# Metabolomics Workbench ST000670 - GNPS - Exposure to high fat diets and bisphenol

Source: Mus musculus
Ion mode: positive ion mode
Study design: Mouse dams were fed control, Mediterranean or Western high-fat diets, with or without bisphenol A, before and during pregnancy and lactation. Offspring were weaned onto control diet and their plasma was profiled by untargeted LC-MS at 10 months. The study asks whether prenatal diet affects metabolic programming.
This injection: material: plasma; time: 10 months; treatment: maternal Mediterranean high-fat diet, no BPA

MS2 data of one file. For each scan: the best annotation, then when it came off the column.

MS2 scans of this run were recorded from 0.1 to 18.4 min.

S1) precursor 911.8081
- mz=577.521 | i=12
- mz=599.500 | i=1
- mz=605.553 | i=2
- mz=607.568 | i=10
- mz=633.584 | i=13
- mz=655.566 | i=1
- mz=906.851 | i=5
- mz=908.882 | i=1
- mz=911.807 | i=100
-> Ion formula probably C57H108NaO6+. tR 11.11 min.

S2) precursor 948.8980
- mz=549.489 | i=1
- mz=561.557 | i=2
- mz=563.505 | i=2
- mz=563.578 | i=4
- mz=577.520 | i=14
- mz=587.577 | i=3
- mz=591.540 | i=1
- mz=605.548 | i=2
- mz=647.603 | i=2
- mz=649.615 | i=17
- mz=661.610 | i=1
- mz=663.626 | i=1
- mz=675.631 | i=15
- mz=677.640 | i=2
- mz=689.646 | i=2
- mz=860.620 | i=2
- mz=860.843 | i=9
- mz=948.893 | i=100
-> Composition C60H118NO6+; not identified further. Likely class: Glycerolipids. tR 11.52 min.
Fragment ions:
549.489: C35H65O4+
561.557: C38H73O2+
563.505: C36H67O4+
563.578: C38H75O2+
577.520: C37H69O4+
587.577: C40H75O2+
591.540: C38H71O4+
605.548: C39H73O4+
647.603: C42H79O4+
649.615: C42H81O4+
661.610: C43H81O4+
663.626: C43H83O4+
675.631: C44H83O4+
677.640: C44H85O4+
689.646: C45H85O4+
860.843: C56H110NO4+ (C4H8O2 lost)
948.893: C60H118NO6+ precursor

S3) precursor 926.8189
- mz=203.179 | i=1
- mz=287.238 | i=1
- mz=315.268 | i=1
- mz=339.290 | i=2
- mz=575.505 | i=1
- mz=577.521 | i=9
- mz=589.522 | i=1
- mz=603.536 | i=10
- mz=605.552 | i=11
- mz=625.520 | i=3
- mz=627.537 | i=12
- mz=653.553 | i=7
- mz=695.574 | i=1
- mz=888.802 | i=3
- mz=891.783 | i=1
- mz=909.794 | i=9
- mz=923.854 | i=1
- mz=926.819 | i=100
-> Composition C59H108NO6+; not identified further. Likely class: Glycerolipids. tR 10.62 min.
Fragment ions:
203.179: C15H23+
287.238: C20H31O+
315.268: C22H35O+
339.290: C21H39O3+
575.505: C37H67O4+
577.521: C37H69O4+
589.522: C38H69O4+
603.536: C39H71O4+
605.552: C39H73O4+
625.520: C41H69O4+
627.537: C41H71O4+
653.553: C43H73O4+
888.802: C56H106NO6+ (C3H2 lost)
891.783: C59H103O5+ (H2O + NH3 lost)
909.794: C59H105O6+ (NH3 lost)
926.819: C59H108NO6+ precursor

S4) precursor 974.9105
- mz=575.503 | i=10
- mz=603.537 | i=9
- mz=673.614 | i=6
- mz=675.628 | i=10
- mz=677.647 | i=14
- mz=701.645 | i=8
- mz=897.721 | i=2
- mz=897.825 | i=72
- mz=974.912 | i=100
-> Ion formula probably C62H120NO6+. tR 11.56 min.
Fragment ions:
575.503: C37H67O4+
603.537: C39H71O4+
673.614: C44H81O4+
675.628: C44H83O4+
677.647: C44H85O4+
701.645: C46H85O4+
897.825: C59H109O5+ (C3H11NO lost)
974.912: C62H120NO6+ precursor

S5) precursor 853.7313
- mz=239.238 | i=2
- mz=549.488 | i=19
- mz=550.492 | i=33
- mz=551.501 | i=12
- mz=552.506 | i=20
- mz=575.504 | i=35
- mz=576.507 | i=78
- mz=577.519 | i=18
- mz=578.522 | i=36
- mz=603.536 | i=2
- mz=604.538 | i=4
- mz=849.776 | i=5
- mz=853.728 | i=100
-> Ion formula probably C53H98NaO6+. tR 10.44 min.

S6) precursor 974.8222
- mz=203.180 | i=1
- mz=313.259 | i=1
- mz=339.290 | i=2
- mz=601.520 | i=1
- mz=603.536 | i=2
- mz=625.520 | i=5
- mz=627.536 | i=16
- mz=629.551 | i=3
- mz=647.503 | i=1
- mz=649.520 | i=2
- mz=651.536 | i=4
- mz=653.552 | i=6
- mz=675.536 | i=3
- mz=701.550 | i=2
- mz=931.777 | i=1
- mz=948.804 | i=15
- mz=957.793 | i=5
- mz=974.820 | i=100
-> Composition C63H108NO6+; not identified further. Likely class: Glycerolipids. tR 10.42 min.
Fragment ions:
339.290: C21H39O3+
601.520: C39H69O4+
603.536: C39H71O4+
625.520: C41H69O4+
627.536: C41H71O4+
629.551: C41H73O4+
647.503: C43H67O4+
649.520: C43H69O4+
651.536: C43H71O4+
653.552: C43H73O4+
675.536: C45H71O4+
701.550: C47H73O4+
931.777: C61H103O6+ (C2H5N lost)
948.804: C61H106NO6+ (C2H2 lost)
957.793: C63H105O6+ (NH3 lost)
974.820: C63H108NO6+ precursor

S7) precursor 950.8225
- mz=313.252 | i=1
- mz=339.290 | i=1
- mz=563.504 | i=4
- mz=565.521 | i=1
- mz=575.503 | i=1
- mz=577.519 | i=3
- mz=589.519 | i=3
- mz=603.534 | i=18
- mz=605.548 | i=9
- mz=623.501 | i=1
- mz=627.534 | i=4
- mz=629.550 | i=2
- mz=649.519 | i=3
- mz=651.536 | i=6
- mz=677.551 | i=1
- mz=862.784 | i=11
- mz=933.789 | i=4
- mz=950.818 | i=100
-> Composition C61H108NO6+; not identified further. Likely class: Glycerolipids. tR 10.59 min.
Fragment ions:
313.252: C22H33O+
339.290: C21H39O3+
563.504: C36H67O4+
565.521: C36H69O4+
575.503: C37H67O4+
577.519: C37H69O4+
589.519: C38H69O4+
603.534: C39H71O4+
605.548: C39H73O4+
623.501: C41H67O4+
627.534: C41H71O4+
629.550: C41H73O4+
649.519: C43H69O4+
651.536: C43H71O4+
677.551: C45H73O4+
933.789: C61H105O6+ (NH3 lost)
950.818: C61H108NO6+ precursor
